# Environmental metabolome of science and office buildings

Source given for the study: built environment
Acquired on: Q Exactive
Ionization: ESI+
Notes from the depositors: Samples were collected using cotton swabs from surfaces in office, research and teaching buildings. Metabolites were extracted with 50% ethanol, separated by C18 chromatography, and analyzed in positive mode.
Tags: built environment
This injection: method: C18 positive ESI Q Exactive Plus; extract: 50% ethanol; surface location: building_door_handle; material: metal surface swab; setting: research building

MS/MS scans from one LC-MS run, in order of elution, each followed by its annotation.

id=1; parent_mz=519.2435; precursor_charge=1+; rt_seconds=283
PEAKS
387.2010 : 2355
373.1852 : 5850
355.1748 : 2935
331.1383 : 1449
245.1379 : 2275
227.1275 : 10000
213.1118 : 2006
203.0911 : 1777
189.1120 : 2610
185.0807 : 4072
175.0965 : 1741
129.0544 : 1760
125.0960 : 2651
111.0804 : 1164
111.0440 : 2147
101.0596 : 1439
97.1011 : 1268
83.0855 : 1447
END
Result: Formula only (level 4): C24H38O12, [M+H]+.
Peaks: 83.0855: C6H11+; 97.1011: C7H13+; 101.0596: C5H9O2+; 111.0440: C6H7O2+; 111.0804: C7H11O+; 125.0960: C8H13O+; 129.0544: C6H9O3+; 175.0965: C8H15O4+; 185.0807: C9H13O4+; 189.1120: C9H17O4+; 203.0911: C9H15O5+; 213.1118: C11H17O4+; 227.1275: C12H19O4+; 245.1379: C12H21O5+; 331.1383: C15H23O8+ (C9H16O4 lost); 355.1748: C18H27O7+ (C6H12O5 lost); 373.1852: C18H29O8+ (C6H10O4 lost); 387.2010: C19H31O8+ (C5H8O4 lost)

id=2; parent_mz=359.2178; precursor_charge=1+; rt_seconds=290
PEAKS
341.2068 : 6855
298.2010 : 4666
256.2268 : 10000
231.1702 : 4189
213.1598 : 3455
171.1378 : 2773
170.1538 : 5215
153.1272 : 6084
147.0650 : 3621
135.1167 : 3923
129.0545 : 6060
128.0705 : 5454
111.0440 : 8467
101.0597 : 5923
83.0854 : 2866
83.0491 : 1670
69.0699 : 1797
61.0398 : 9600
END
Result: C17H31N2O6+ fits the precursor and fragments; [M+H]+ of C17H30N2O6. Structure not assigned.
Peaks: 69.0699: C5H9+; 83.0491: C5H7O+; 83.0854: C6H11+; 101.0597: C5H9O2+; 111.0440: C6H7O2+; 128.0705: C6H10NO2+; 129.0545: C6H9O3+; 135.1167: C10H15+; 147.0650: C6H11O4+; 153.1272: C10H17O+; 170.1538: C10H20NO+ (C7H11NO5 lost); 171.1378: C10H19O2+ (C7H12N2O4 lost); 213.1598: C11H21N2O2+ (C6H10O4 lost); 231.1702: C11H23N2O3+ (C6H8O3 lost); 256.2268: C15H30NO2+ (C2HNO4 lost); 298.2010: C16H28NO4+ (CH3NO2 lost); 341.2068: C17H29N2O5+ (H2O lost)

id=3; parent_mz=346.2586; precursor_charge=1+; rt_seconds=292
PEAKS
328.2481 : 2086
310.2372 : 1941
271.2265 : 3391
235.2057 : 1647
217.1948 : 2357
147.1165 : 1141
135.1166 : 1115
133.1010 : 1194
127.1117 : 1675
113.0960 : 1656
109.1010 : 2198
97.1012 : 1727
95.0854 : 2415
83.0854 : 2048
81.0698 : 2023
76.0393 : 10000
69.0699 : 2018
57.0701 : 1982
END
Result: Level 3: related to the [M+H]+ ion of 3-hydroxytetradecanoyl glycine, CCCCCCCCCCCC(O)CC(=O)NCC(=O)O, with +C2H4O (+44.0262 Da). 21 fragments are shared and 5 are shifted. Likely C18H35NO5, observed as [M+H]+. The link is tentative.
Peaks: 57.0701: C4H9+; 69.0699: C5H9+; 76.0393: C2H6NO2+; 81.0698: C6H9+; 83.0854: C6H11+; 95.0854: C7H11+; 97.1012: C7H13+; 109.1010: C8H13+; 113.0960: C7H13O+; 127.1117: C8H15O+; 135.1166: C10H15+; 235.2057: C16H27O+ (C2H9NO4 lost); 328.2481: C18H34NO4+ (H2O lost)

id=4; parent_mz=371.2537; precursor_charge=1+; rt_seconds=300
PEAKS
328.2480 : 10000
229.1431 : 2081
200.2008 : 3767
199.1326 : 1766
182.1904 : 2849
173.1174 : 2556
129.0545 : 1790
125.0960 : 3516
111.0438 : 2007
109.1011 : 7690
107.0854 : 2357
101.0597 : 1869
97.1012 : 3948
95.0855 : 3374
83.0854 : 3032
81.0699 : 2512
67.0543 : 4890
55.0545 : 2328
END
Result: Tentative composition C19H35N2O5+. Another ion of the same compound would help confirm this.
Peaks: 55.0545: C4H7+; 67.0543: C5H7+; 81.0699: C6H9+; 83.0854: C6H11+; 95.0855: C7H11+; 97.1012: C7H13+; 101.0597: C5H9O2+; 107.0854: C8H11+; 109.1011: C8H13+; 111.0438: C6H7O2+; 125.0960: C8H13O+; 129.0545: C6H9O3+; 173.1174: C9H17O3+ (C10H18N2O2 lost); 182.1904: C12H24N+ (C7H11NO5 lost); 199.1326: C11H19O3+ (C8H16N2O2 lost); 200.2008: C12H26NO+ (C7H9NO4 lost); 229.1431: C12H21O4+ (C7H14N2O lost); 328.2480: C18H34NO4+ (HNCO lost)

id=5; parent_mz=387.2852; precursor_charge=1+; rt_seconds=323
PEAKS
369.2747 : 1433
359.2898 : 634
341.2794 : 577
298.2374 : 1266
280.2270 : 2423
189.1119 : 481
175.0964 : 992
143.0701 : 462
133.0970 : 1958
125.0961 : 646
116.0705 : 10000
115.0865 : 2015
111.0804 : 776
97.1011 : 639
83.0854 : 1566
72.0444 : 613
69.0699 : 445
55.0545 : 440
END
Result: Tentative composition C20H39N2O5+.
Possible structures for C20H38N2O5 [M+H]+ (probability): 15% NCCCC(NC(=O)CCCCCCCCCCCCCC(=O)O)C(=O)O (in silico); 85% not listed
Peaks: 55.0545: C4H7+; 69.0699: C5H9+; 72.0444: C3H6NO+; 83.0854: C6H11+; 97.1011: C7H13+; 111.0804: C7H11O+; 115.0865: C5H11N2O+; 116.0705: C5H10NO2+; 125.0961: C8H13O+; 133.0970: C5H13N2O2+; 143.0701: C7H11O3+; 175.0964: C8H15O4+; 189.1119: C9H17O4+ (C11H22N2O lost); 280.2270: C17H30NO2+ (C3H9NO3 lost); 298.2374: C17H32NO3+ (C3H7NO2 lost); 341.2794: C19H37N2O3+ (CH2O2 lost); 359.2898: C19H39N2O4+ (CO lost); 369.2747: C20H37N2O4+ (H2O lost)
